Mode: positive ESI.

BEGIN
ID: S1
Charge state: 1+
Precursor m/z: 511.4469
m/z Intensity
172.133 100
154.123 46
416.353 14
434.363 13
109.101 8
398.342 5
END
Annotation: Composition C30H59N2O4+; not identified further. (p = 0.91). It comes off at 11.2 min.
Fragment ions: 109.101 C8H13+ | 154.123 C9H16NO+ | 172.133 C9H18NO2+ | 398.342 C27H44NO+ | 416.353 C27H46NO2+ | 434.363 C27H48NO3+

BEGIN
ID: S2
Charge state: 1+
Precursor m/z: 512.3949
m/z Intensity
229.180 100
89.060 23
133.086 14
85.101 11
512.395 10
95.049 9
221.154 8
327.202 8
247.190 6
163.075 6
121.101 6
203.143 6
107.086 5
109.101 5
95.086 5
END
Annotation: Ion formula probably C29H54NO6+. (p = 0.88). It comes off at 11.1 min.
Fragment ions: 85.101 C6H13+ | 95.049 C6H7O+ | 95.086 C7H11+ | 107.086 C8H11+ | 109.101 C8H13+ | 121.101 C9H13+ | 163.075 C10H11O2+ | 203.143 C14H19O+ | 221.154 C14H21O2+ | 229.180 C13H25O3+ | 247.190 C13H27O4+ | 512.395 C29H54NO6+ precursor

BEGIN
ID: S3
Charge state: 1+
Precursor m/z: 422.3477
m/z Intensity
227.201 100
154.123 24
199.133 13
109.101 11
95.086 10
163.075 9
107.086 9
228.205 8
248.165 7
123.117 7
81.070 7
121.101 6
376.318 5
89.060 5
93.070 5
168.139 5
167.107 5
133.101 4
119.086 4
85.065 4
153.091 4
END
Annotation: Composition C22H48NO6+; not identified further. (p = 0.99). It comes off at 10.7 min.
Fragment ions: 81.070 C6H9+ | 85.065 C5H9O+ | 93.070 C7H9+ | 95.086 C7H11+ | 107.086 C8H11+ | 109.101 C8H13+ | 119.086 C9H11+ | 121.101 C9H13+ | 123.117 C9H15+ | 133.101 C10H13+ | 153.091 C9H13O2+ | 154.123 C9H16NO+ | 163.075 C10H11O2+ | 167.107 C10H15O2+ | 168.139 C10H18NO+ | 199.133 C11H19O3+ | 227.201 C14H27O2+

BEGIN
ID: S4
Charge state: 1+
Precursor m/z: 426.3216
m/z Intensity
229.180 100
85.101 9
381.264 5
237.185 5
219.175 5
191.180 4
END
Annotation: Ion C24H44NO5+, likely [M+NH4]+ of C24H40O5; structure open. (p = 0.93). It comes off at 10.9 min.
Fragment ions: 85.101 C6H13+ | 191.180 C14H23+ | 219.175 C15H23O+ | 229.180 C13H25O3+ | 237.185 C15H25O2+ | 381.264 C22H37O5+

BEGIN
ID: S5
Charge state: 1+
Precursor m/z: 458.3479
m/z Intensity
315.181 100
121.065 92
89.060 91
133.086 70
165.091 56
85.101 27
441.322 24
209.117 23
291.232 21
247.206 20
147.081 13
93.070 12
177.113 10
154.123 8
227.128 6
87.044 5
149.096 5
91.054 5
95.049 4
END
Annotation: Composition C25H48NO6+; not identified further. Class: Benzene and substituted derivatives. (p = 1.00). It comes off at 10.8 min.
Fragment ions: 85.101 C6H13+ | 87.044 C4H7O2+ | 91.054 C7H7+ | 93.070 C7H9+ | 95.049 C6H7O+ | 121.065 C8H9O+ | 147.081 C10H11O+ | 149.096 C10H13O+ | 154.123 C9H16NO+ | 165.091 C10H13O2+ | 209.117 C12H17O3+ | 227.128 C12H19O4+ | 247.206 C17H27O+ | 315.181 C16H27O6+ | 441.322 C25H45O6+

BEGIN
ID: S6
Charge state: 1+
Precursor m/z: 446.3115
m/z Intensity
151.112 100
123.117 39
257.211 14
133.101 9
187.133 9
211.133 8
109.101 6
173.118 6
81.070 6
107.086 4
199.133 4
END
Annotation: Ion C23H44NO7+, likely [M+NH4]+ of C23H40O7; structure open. (p = 0.91). It comes off at 11.0 min.
Fragment ions: 81.070 C6H9+ | 107.086 C8H11+ | 109.101 C8H13+ | 123.117 C9H15+ | 133.101 C10H13+ | 151.112 C10H15O+ | 173.118 C9H17O3+ | 187.133 C10H19O3+ | 199.133 C11H19O3+ | 211.133 C12H19O3+ | 257.211 C15H29O3+

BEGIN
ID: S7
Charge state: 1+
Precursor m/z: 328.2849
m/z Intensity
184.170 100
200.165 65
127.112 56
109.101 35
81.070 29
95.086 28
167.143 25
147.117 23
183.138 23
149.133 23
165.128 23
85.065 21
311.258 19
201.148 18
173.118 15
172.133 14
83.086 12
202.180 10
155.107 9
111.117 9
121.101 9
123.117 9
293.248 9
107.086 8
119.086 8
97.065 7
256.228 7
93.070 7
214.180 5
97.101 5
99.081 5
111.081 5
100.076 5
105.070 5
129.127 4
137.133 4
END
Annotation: Composition C19H38NO3+; not identified further. (p = 1.00). It comes off at 10.7 min.
Fragment ions: 81.070 C6H9+ | 83.086 C6H11+ | 85.065 C5H9O+ | 93.070 C7H9+ | 95.086 C7H11+ | 97.065 C6H9O+ | 97.101 C7H13+ | 99.081 C6H11O+ | 105.070 C8H9+ | 107.086 C8H11+ | 109.101 C8H13+ | 111.081 C7H11O+ | 111.117 C8H15+ | 119.086 C9H11+ | 121.101 C9H13+ | 123.117 C9H15+ | 127.112 C8H15O+ | 129.127 C8H17O+ | 137.133 C10H17+ | 147.117 C11H15+ | 149.133 C11H17+ | 155.107 C9H15O2+ | 165.128 C11H17O+ | 167.143 C11H19O+ | 172.133 C9H18NO2+ | 173.118 C9H17O3+ | 183.138 C11H19O2+ | 184.170 C11H22NO+ | 200.165 C11H22NO2+ | 201.148 C11H21O3+ | 202.180 C11H24NO2+ | 214.180 C12H24NO2+ | 256.228 C15H30NO2+ | 293.248 C19H33O2+ | 311.258 C19H35O3+

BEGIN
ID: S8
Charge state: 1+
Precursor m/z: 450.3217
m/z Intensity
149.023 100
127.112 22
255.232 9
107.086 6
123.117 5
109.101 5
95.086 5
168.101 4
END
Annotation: Composition C26H44NO5+; not identified further. (p = 1.00). It comes off at 11.2 min.
Fragment ions: 95.086 C7H11+ | 107.086 C8H11+ | 109.101 C8H13+ | 123.117 C9H15+ | 127.112 C8H15O+ | 149.023 C8H5O3+ | 168.101 C9H14NO2+ | 255.232 C16H31O2+

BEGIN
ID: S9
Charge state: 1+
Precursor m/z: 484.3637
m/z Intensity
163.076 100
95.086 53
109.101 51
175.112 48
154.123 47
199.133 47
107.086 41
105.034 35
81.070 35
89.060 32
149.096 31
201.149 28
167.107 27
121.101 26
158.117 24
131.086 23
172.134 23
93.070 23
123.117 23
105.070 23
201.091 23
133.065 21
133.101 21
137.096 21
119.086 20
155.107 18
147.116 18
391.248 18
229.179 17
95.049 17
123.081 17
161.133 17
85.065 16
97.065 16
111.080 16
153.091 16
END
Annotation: Ion formula probably C27H50NO6+. (p = 0.85). It comes off at 10.9 min.
Fragment ions: 81.070 C6H9+ | 85.065 C5H9O+ | 93.070 C7H9+ | 95.049 C6H7O+ | 95.086 C7H11+ | 97.065 C6H9O+ | 105.034 C7H5O+ | 105.070 C8H9+ | 107.086 C8H11+ | 109.101 C8H13+ | 111.080 C7H11O+ | 119.086 C9H11+ | 121.101 C9H13+ | 123.081 C8H11O+ | 123.117 C9H15+ | 131.086 C10H11+ | 133.065 C9H9O+ | 133.101 C10H13+ | 137.096 C9H13O+ | 147.116 C11H15+ | 149.096 C10H13O+ | 153.091 C9H13O2+ | 154.123 C9H16NO+ | 155.107 C9H15O2+ | 158.117 C8H16NO2+ | 161.133 C12H17+ | 163.076 C10H11O2+ | 167.107 C10H15O2+ | 172.134 C9H18NO2+ | 175.112 C12H15O+ | 199.133 C11H19O3+ | 201.091 C13H13O2+ | 201.149 C11H21O3+

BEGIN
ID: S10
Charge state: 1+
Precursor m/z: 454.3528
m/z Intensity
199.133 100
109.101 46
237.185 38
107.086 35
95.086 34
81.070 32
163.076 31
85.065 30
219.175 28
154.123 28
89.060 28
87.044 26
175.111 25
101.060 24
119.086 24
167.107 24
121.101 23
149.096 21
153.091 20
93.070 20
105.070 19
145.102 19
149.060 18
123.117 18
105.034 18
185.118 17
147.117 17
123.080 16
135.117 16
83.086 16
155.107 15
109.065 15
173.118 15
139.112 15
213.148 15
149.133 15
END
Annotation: Composition C26H48NO5+; not identified further. (p = 0.98). It comes off at 10.9 min.
Fragment ions: 81.070 C6H9+ | 83.086 C6H11+ | 85.065 C5H9O+ | 87.044 C4H7O2+ | 93.070 C7H9+ | 95.086 C7H11+ | 101.060 C5H9O2+ | 105.034 C7H5O+ | 105.070 C8H9+ | 107.086 C8H11+ | 109.065 C7H9O+ | 109.101 C8H13+ | 119.086 C9H11+ | 121.101 C9H13+ | 123.080 C8H11O+ | 123.117 C9H15+ | 135.117 C10H15+ | 139.112 C9H15O+ | 145.102 C11H13+ | 147.117 C11H15+ | 149.060 C9H9O2+ | 149.096 C10H13O+ | 149.133 C11H17+ | 153.091 C9H13O2+ | 154.123 C9H16NO+ | 155.107 C9H15O2+ | 163.076 C10H11O2+ | 167.107 C10H15O2+ | 173.118 C9H17O3+ | 175.111 C12H15O+ | 185.118 C10H17O3+ | 199.133 C11H19O3+ | 213.148 C12H21O3+ | 219.175 C15H23O+ | 237.185 C15H25O2+

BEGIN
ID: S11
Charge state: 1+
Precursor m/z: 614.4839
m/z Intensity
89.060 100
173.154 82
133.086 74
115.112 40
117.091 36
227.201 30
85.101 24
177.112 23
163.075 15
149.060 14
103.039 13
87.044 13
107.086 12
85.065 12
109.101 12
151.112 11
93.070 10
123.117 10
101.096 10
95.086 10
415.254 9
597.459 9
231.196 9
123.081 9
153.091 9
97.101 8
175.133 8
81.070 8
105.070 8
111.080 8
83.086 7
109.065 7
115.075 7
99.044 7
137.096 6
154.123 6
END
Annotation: Ion C31H68NO10+, likely [M+NH4]+ of C31H64O10; structure open. Class: Organooxygen compounds. (p = 0.90). It comes off at 10.9 min.
Structure candidates for C31H64O10 [M+NH4]+, most likely first: CCCCOCC(C)OCC(C)OCC(C)OCC(C)OCC(C)OCC(C)OCC(C)OCC(C)OCC(C)O (0.43) | CCCCOC(C)COC(C)COC(C)COC(C)COC(C)COC(C)COC(C)COC(C)COC(C)CO (0.14) | none of these (0.43)
Fragment ions: 81.070 C6H9+ | 83.086 C6H11+ | 85.065 C5H9O+ | 85.101 C6H13+ | 87.044 C4H7O2+ | 89.060 C4H9O2+ | 93.070 C7H9+ | 95.086 C7H11+ | 97.101 C7H13+ | 99.044 C5H7O2+ | 101.096 C6H13O+ | 103.039 C4H7O3+ | 105.070 C8H9+ | 107.086 C8H11+ | 109.065 C7H9O+ | 109.101 C8H13+ | 111.080 C7H11O+ | 115.075 C6H11O2+ | 115.112 C7H15O+ | 117.091 C6H13O2+ | 123.081 C8H11O+ | 123.117 C9H15+ | 133.086 C6H13O3+ | 137.096 C9H13O+ | 149.060 C9H9O2+ | 151.112 C10H15O+ | 153.091 C9H13O2+ | 154.123 C9H16NO+ | 163.075 C10H11O2+ | 173.154 C10H21O2+ | 175.133 C9H19O3+ | 177.112 C8H17O4+ | 227.201 C14H27O2+ | 231.196 C13H27O3+ | 415.254 C18H39O10+ | 597.459 C31H65O10+

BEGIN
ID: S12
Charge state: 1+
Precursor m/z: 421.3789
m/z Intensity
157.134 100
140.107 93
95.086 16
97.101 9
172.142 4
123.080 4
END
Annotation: Ion formula probably C26H49N2O2+. (p = 0.69). It comes off at 11.3 min.
Fragment ions: 95.086 C7H11+ | 97.101 C7H13+ | 123.080 C8H11O+ | 140.107 C8H14NO+ | 157.134 C8H17N2O+

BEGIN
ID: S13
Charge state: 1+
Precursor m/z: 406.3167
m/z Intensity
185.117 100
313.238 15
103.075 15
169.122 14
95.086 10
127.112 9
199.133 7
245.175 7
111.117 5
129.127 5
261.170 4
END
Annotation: Ion C21H44NO6+, likely [M+NH4]+ of C21H40O6; structure open. Class: Fatty Acyls. (p = 0.96). It comes off at 10.9 min.
Fragment ions: 95.086 C7H11+ | 103.075 C5H11O2+ | 111.117 C8H15+ | 127.112 C8H15O+ | 129.127 C8H17O+ | 169.122 C10H17O2+ | 185.117 C10H17O3+ | 199.133 C11H19O3+ | 245.175 C13H25O4+ | 261.170 C13H25O5+ | 313.238 C18H33O4+

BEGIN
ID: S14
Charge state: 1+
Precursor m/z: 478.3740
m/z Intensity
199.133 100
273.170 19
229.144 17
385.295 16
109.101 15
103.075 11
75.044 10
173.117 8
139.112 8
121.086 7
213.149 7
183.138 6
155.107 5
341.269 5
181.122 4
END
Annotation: Ion C25H52NO7+, likely [M+NH4]+ of C25H48O7; structure open. (p = 0.93). It comes off at 11.2 min.
Fragment ions: 75.044 C3H7O2+ | 103.075 C5H11O2+ | 109.101 C8H13+ | 121.086 C5H13O3+ | 139.112 C9H15O+ | 155.107 C9H15O2+ | 173.117 C9H17O3+ | 181.122 C11H17O2+ | 183.138 C11H19O2+ | 199.133 C11H19O3+ | 213.149 C12H21O3+ | 229.144 C12H21O4+ | 385.295 C22H41O5+

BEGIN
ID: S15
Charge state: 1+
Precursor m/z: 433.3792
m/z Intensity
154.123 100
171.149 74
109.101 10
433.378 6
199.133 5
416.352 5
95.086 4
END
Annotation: Composition C27H49N2O2+; not identified further. (p = 0.99). It comes off at 11.1 min.
Fragment ions: 95.086 C7H11+ | 109.101 C8H13+ | 154.123 C9H16NO+ | 171.149 C9H19N2O+ | 416.352 C27H46NO2+ | 433.378 C27H49N2O2+ precursor

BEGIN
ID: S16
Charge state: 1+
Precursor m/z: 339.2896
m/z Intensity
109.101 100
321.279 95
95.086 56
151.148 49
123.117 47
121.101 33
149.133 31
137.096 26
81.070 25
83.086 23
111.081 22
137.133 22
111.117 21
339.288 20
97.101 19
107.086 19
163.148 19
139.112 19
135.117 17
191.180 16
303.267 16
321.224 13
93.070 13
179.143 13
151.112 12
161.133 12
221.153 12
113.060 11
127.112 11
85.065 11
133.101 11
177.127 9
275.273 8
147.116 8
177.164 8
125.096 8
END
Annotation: Composition C21H39O3+; not identified further. (p = 0.99). It comes off at 10.8 min.
Fragment ions: 81.070 C6H9+ | 83.086 C6H11+ | 85.065 C5H9O+ | 93.070 C7H9+ | 95.086 C7H11+ | 97.101 C7H13+ | 107.086 C8H11+ | 109.101 C8H13+ | 111.081 C7H11O+ | 111.117 C8H15+ | 113.060 C6H9O2+ | 121.101 C9H13+ | 123.117 C9H15+ | 125.096 C8H13O+ | 127.112 C8H15O+ | 133.101 C10H13+ | 135.117 C10H15+ | 137.096 C9H13O+ | 137.133 C10H17+ | 139.112 C9H15O+ | 147.116 C11H15+ | 149.133 C11H17+ | 151.112 C10H15O+ | 151.148 C11H19+ | 161.133 C12H17+ | 163.148 C12H19+ | 177.127 C12H17O+ | 177.164 C13H21+ | 179.143 C12H19O+ | 191.180 C14H23+ | 275.273 C20H35+ | 321.279 C21H37O2+ | 339.288 C21H39O3+ precursor

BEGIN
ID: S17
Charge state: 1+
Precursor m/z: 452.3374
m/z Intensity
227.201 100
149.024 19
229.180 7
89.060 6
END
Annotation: Composition C26H46NO5+; not identified further. (p = 0.96). It comes off at 11.0 min.
Fragment ions: 149.024 C8H5O3+ | 227.201 C14H27O2+ | 229.180 C13H25O3+

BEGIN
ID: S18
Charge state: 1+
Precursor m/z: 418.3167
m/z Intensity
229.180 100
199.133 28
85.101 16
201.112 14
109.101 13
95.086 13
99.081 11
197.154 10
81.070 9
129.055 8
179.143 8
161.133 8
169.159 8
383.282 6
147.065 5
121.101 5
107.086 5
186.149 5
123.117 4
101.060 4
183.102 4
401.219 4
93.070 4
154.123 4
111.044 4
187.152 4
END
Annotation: Ion C22H44NO6+, likely [M+NH4]+ of C22H40O6; structure open. (p = 0.95). It comes off at 10.8 min.
Fragment ions: 81.070 C6H9+ | 85.101 C6H13+ | 93.070 C7H9+ | 95.086 C7H11+ | 99.081 C6H11O+ | 101.060 C5H9O2+ | 107.086 C8H11+ | 109.101 C8H13+ | 111.044 C6H7O2+ | 121.101 C9H13+ | 123.117 C9H15+ | 129.055 C6H9O3+ | 147.065 C6H11O4+ | 154.123 C9H16NO+ | 161.133 C12H17+ | 169.159 C11H21O+ | 179.143 C12H19O+ | 183.102 C10H15O3+ | 186.149 C10H20NO2+ | 197.154 C12H21O2+ | 199.133 C11H19O3+ | 201.112 C10H17O4+ | 229.180 C13H25O3+

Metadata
Source given for the study: environmental samples
Instrument: Q Exactive
Study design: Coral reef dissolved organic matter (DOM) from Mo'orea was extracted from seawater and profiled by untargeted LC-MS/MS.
Setting: coral reef, Mo'orea
Method: Q Exactive LC-MS/MS, PPL extract
Material: seawater DOM (PPL extract)
Data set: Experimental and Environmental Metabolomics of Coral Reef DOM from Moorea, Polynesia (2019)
